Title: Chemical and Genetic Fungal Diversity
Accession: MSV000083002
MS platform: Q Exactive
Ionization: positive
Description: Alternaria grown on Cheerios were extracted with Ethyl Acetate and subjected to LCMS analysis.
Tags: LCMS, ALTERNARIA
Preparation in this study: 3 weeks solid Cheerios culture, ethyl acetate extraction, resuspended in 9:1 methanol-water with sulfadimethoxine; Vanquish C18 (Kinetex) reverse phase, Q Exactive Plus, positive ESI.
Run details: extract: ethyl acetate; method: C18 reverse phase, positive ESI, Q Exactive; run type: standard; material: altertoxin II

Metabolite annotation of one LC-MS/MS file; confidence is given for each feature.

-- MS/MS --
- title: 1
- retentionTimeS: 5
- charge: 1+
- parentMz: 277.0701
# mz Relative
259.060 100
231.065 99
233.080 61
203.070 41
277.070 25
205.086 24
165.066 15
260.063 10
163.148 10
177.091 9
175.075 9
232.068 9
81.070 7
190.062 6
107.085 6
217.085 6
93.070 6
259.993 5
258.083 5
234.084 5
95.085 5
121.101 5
Ion C14H13O6+, likely [M+H]+ of C14H12O6; structure open. (p = 0.95)

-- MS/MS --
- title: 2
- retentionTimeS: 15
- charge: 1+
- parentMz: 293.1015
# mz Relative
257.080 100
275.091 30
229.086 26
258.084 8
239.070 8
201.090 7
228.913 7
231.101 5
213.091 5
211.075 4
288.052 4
Level 3: C15H16O6 | [M+H]+ | Altenuene or isomer | COc1cc(O)c2c(c1)C1=CC(O)C(O)CC1(C)OC2=O

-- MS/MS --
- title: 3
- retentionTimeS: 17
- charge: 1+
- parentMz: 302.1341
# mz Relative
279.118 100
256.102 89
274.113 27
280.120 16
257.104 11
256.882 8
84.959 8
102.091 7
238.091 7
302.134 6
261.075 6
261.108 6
No confident match or formula.

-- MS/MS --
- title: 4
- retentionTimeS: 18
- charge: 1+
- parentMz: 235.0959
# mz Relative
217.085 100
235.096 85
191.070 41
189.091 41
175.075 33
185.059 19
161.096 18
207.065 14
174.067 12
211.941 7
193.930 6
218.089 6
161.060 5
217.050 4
Ion C13H15O4+, likely [M+H]+ of C13H14O4; structure open. (p = 0.83)

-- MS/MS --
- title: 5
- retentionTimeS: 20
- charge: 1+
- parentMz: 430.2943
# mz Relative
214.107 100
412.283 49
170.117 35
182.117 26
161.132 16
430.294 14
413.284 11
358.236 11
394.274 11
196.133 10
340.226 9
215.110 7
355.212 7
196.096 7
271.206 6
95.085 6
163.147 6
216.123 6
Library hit: CCC(C)c1c(O)c(C(=O)C2C3C(C)CC(C)CC3C=CC2C2(C)OC2C)c(O)n1C; C26H39NO4; [M+H]+.

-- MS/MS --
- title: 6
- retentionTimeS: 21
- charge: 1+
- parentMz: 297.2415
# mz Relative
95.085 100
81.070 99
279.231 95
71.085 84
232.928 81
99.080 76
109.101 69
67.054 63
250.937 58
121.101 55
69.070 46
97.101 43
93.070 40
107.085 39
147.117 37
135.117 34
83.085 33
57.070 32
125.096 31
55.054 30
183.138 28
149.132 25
Composition C18H33O3+; not identified further. (p = 1.00)

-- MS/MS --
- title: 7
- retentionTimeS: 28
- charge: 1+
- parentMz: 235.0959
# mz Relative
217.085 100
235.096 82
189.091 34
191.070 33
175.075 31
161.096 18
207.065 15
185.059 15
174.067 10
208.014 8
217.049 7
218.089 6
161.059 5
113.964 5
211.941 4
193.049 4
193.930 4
Ion C13H15O4+, likely [M+H]+ of C13H14O4; structure open. (p = 0.82)

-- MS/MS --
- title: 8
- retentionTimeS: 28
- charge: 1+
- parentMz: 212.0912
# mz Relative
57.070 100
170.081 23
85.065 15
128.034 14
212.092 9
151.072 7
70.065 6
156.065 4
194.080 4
Composition C10H14NO4+; not identified further. (p = 1.00)
